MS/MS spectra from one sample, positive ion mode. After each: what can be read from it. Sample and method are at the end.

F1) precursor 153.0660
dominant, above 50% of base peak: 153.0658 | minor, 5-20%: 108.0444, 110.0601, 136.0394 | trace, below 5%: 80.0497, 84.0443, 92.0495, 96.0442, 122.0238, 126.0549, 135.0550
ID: C7H8N2O2, seen as [M+H]+; assigned to N1-Methyl-2-pyridone-5-carboxamide, Cn1cc(C(N)=O)ccc1=O. Likely class: Pyridines and derivatives. Confidence 0.95. Observed at 1.1 min.
Possible structures for C7H8N2O2 [M+H]+ (probability): N1-Methyl-2-pyridone-5-carboxamide, Cn1cc(C(N)=O)ccc1=O, p=0.95; not listed, p=0.05

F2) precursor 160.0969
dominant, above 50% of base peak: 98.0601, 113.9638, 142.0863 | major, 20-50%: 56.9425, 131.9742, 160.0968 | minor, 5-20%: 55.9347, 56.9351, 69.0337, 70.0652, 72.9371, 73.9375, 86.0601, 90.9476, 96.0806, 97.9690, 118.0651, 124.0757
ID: Composition C7H14NO3+; not identified further. This ion alone may not settle the call. Confidence 0.96. Observed at 1.1 min.

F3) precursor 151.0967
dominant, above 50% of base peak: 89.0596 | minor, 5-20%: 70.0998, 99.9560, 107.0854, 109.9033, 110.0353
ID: C6H15O4+; most likely C6H14O4 as [M+H]+. No structure assigned. Confidence 0.97. Observed at 1.3 min.
Possible structures for C6H14O4 [M+H]+ (probability): Triethylene glycol, OCCOCCOCCO, p=0.49; not listed, p=0.51

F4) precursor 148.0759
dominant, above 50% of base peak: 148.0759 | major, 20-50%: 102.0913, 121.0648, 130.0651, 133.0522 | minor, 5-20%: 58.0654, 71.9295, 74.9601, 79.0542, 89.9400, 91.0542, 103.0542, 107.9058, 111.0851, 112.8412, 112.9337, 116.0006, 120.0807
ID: Composition C9H10NO+; not identified further. May be an in-source fragment. Confidence 1.00. Observed at 2.5 min.

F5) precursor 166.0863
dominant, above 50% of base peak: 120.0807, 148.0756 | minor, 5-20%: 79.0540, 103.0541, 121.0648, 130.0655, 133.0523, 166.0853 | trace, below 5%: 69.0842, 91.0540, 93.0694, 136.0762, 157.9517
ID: Composition C9H12NO2+; not identified further. May be an in-source fragment. Confidence 1.00. Observed at 2.6 min.

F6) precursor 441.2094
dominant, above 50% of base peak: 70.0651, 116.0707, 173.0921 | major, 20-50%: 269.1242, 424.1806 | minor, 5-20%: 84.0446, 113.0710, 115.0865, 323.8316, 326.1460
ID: C18H29N6O7+; most likely C18H28N6O7 as [M+H]+. No structure assigned. Likely class: Polypeptides. Confidence 0.99. Observed at 2.7 min.
Possible structures for C18H28N6O7 [M+H]+ (probability): NC(=O)NCCCC(NC(=O)C1CCC(=O)N1)C(=O)NCC(=O)N1CCCC1C(=O)O (in silico), p=0.22; not listed, p=0.78

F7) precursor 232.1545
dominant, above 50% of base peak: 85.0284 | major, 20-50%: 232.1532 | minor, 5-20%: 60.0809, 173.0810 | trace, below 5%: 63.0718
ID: Composition C11H22NO4+; not identified further. Likely class: Fatty Acyls. Confidence 1.00. Observed at 2.8 min.

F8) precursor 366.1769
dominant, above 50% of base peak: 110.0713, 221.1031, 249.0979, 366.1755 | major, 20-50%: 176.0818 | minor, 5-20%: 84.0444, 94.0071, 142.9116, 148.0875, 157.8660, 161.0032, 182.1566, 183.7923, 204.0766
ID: Composition C16H24N5O5+; not identified further. Likely class: Polypeptides. Confidence 1.00. Observed at 2.9 min.

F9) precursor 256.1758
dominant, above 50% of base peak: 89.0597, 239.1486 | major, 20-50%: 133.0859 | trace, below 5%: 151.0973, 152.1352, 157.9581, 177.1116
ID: C10H22O6, seen as [M+NH4]+; assigned to pentaethylene glycol, OCCOCCOCCOCCOCCO. Likely class: Organooxygen compounds. Confidence 0.91. Observed at 3.3 min.
Possible structures for C10H22O6 [M+NH4]+ (probability): pentaethylene glycol, OCCOCCOCCOCCOCCO, p=0.91; not listed, p=0.09

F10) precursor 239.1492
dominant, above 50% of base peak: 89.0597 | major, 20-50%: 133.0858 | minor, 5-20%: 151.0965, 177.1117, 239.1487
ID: Composition C10H23O6+; not identified further. Likely class: Organooxygen compounds. Confidence 1.00. May be an in-source fragment of F9. Observed at 3.3 min.

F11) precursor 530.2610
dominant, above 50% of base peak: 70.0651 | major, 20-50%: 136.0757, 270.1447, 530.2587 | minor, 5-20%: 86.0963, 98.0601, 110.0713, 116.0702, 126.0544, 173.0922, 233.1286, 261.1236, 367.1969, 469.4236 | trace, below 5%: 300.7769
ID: C26H36N5O7+; most likely C26H35N5O7 as [M+H]+. No structure assigned. Likely class: Polypeptides. Confidence 0.99. Observed at 3.4 min.
Possible structures for C26H35N5O7 [M+H]+ (probability): NC(Cc1ccc(O)cc1)C(=O)N1CCCC1C(=O)N1CCCC1C(=O)NCC(=O)N1CCCC1C(=O)O (in silico), p=0.19; not listed, p=0.81

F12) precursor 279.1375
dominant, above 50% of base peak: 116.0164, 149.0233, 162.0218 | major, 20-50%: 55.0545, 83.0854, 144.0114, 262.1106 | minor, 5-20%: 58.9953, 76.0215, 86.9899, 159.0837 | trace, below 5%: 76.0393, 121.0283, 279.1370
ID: Composition C11H23N2O4S+; not identified further. Likely class: Carboxylic acids and derivatives. Confidence 0.99. Observed at 3.4 min.

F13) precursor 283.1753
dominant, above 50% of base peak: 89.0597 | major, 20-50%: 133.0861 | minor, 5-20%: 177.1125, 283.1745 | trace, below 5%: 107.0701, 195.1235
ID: [M+H]+ of Hexaethylene glycol (C12H26O7); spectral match. OCCOCCOCCOCCOCCOCCO. Belongs to Organic oxygen compounds > Organooxygen compounds. Observed at 3.5 min.

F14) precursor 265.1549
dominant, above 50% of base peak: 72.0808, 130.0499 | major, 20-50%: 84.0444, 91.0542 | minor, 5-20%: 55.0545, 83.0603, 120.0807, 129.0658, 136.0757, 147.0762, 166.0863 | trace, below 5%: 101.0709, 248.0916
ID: Composition C14H21N2O3+; not identified further. Likely class: Carboxylic acids and derivatives. Confidence 0.99. Observed at 3.6 min.

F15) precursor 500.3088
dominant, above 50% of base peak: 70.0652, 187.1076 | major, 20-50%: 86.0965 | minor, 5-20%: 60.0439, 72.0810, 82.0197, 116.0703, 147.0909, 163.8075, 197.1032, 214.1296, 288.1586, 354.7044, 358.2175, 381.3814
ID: C23H42N5O7+; most likely C23H41N5O7 as [M+H]+. No structure assigned. Likely class: Polypeptides. Confidence 0.95. Observed at 3.6 min.
Possible structures for C23H41N5O7 [M+H]+ (probability): CC(C)CC(N)C(=O)NC(C(=O)NC(C(=O)N1CCCC1C(=O)NC(C)C(=O)O)C(C)O)C(C)C (in silico), p=0.07; CC(C)CC(NC(=O)C(N)C(C)C)C(=O)NC(C(=O)N1CCCC1C(=O)NC(C)C(=O)O)C(C)O (in silico), p=0.04; not listed, p=0.89

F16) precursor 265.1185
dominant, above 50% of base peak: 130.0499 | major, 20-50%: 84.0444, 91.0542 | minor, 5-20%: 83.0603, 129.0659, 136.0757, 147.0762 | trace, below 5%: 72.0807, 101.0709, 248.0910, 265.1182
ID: C13H16N2O4, seen as [M+H]+. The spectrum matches Phenylacetylglutamine, NC(=O)CCC(NC(=O)Cc1ccccc1)C(=O)O (MSI level 2). (Carboxylic acids and derivatives). Observed at 3.6 min.

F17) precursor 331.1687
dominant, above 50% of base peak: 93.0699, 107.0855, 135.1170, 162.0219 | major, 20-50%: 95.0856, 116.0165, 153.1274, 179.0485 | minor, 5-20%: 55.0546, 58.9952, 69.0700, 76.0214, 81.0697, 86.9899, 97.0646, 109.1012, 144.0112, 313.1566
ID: Composition C15H27N2O4S+; not identified further. Likely class: Carboxylic acids and derivatives. Confidence 0.95. Observed at 3.6 min.

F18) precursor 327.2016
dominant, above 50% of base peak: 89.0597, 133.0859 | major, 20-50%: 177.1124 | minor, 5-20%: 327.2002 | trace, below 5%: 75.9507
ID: C14H30O8, seen as [M+H]+; assigned to heptaethylene glycol, OCCOCCOCCOCCOCCOCCOCCO. Likely class: Organooxygen compounds. Confidence 0.97. Observed at 3.7 min.
Possible structures for C14H30O8 [M+H]+ (probability): heptaethylene glycol, OCCOCCOCCOCCOCCOCCOCCO, p=0.97; not listed, p=0.03

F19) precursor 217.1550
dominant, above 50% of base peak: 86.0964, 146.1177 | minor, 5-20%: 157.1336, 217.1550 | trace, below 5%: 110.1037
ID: C10H21N2O3+; most likely C10H20N2O3 as [M+H]+. No structure assigned. Likely class: Carboxylic acids and derivatives. Confidence 0.99. Observed at 3.7 min.

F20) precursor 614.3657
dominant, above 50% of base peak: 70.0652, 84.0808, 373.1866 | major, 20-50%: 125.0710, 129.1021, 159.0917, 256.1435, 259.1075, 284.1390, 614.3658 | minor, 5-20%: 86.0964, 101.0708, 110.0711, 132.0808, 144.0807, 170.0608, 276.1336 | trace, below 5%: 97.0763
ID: C31H48N7O6+; most likely C31H47N7O6 as [M+H]+. No structure assigned. Likely class: Polypeptides. Confidence 0.98. Observed at 3.8 min.

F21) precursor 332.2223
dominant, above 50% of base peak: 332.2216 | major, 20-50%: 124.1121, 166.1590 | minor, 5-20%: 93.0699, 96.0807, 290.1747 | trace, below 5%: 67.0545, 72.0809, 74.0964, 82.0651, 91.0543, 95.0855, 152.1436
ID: C20H30NO3+; most likely C20H30NO3 as [M]+. No structure assigned. Likely class: Tropane alkaloids. Confidence 0.97. Observed at 4.0 min.

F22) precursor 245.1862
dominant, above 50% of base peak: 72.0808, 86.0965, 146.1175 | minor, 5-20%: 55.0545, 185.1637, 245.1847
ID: C12H25N2O3+; most likely C12H24N2O3 as [M+H]+. No structure assigned. Likely class: Carboxylic acids and derivatives. Confidence 1.00. Observed at 4.1 min.

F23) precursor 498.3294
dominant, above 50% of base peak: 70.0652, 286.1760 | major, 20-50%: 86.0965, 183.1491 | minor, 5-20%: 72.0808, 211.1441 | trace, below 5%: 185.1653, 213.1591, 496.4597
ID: C24H44N5O6+; most likely C24H43N5O6 as [M+H]+. No structure assigned. Likely class: Polypeptides. Confidence 0.99. Observed at 4.1 min.
Possible structures for C24H43N5O6 [M+H]+ (probability): CC(C)CC(N)C(=O)NC(C(=O)N1CCCC1C(=O)NC(CC(C)C)C(=O)NCC(=O)O)C(C)C (in silico), p=0.07; CCC(C)C(N)C(=O)NC(C(=O)N1CCCC1C(=O)NC(CC(C)C)C(=O)NCC(=O)O)C(C)C (in silico), p=0.03; not listed, p=0.90

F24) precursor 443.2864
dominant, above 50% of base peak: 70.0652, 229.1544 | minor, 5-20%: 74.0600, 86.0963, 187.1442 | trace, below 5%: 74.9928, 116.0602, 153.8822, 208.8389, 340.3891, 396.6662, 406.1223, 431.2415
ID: C21H39N4O6+; most likely C21H38N4O6 as [M+H]+. No structure assigned. Confidence 0.98. Observed at 4.3 min.

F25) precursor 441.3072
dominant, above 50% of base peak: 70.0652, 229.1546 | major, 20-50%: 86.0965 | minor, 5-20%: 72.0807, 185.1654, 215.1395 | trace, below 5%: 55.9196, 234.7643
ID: C22H41N4O5+; most likely C22H40N4O5 as [M+H]+. No structure assigned. Confidence 0.99. Observed at 4.3 min.
Possible structures for C22H40N4O5 [M+H]+ (probability): CCC(C)C(N)C(=O)NC(C(=O)N1CCCC1C(=O)NC(C(=O)O)C(C)CC)C(C)C (in silico), p=0.13; not listed, p=0.87

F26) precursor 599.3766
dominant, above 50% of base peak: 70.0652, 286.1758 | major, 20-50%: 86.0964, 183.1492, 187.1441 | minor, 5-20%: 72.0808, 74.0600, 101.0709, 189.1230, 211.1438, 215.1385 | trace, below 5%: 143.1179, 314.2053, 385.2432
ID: C28H51N6O8+; most likely C28H50N6O8 as [M+H]+. No structure assigned. Likely class: Polypeptides. Confidence 0.98. Observed at 4.4 min.

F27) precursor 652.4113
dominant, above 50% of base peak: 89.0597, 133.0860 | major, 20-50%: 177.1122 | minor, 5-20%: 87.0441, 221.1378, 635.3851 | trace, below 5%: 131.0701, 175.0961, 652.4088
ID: Tentative: HO-PEG14-OH (C28H58O15, [M+NH4]+), OCCOCCOCCOCCOCCOCCOCCOCCOCCOCCOCCOCCOCCOCCO, or a close isomer. Observed at 4.4 min.

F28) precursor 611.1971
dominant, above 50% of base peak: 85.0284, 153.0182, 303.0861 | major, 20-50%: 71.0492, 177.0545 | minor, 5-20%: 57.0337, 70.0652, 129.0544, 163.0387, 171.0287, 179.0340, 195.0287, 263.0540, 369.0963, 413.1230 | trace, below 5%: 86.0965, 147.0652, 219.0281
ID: C28H34O15, seen as [M+H]+. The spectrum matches Hesperidin, COc1ccc(C2CC(=O)c3c(O)cc(OC4OC(COC5OC(C)C(O)C(O)C5O)C(O)C(O)C4O)cc3O2)cc1O (MSI level 2). Ambiguous: Neohesperidin (COc1ccc(C2CC(=O)c3c(O)cc(OC4OC(CO)C(O)C(O)C4OC4OC(C)C(O)C(O)C4O)cc3O2)cc1O) fits too. (Phenylpropanoids and polyketides / Flavonoids). Observed at 4.4 min.

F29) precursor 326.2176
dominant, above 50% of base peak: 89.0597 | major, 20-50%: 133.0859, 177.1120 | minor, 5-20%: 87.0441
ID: C14H32NO7+; most likely C14H28O7 as [M+NH4]+. No structure assigned. Confidence 0.91. Observed at 4.5 min.
Possible structures (probability): 21-Crown-7, C1COCCOCCOCCOCCOCCOCCO1 as [M+NH4]+, p=0.45; C=COCCOCCOCCOCCOCCOCCO as [M+NH4]+, p=0.12; 2-methyl-1,3,6,9,12,15,18-heptaoxacycloicosane, CC1OCCOCCOCCOCCOCCOCCO1 as [M+NH4]+, p=0.07; NCCOCCOCCOCCOCCOCCOCCO as [M+H]+, p=0.03; not listed, p=0.33

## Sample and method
Species: Homo sapiens
MS platform: Q Exactive
Clinical group: cystic fibrosis
Treatment: after Trikafta
Project: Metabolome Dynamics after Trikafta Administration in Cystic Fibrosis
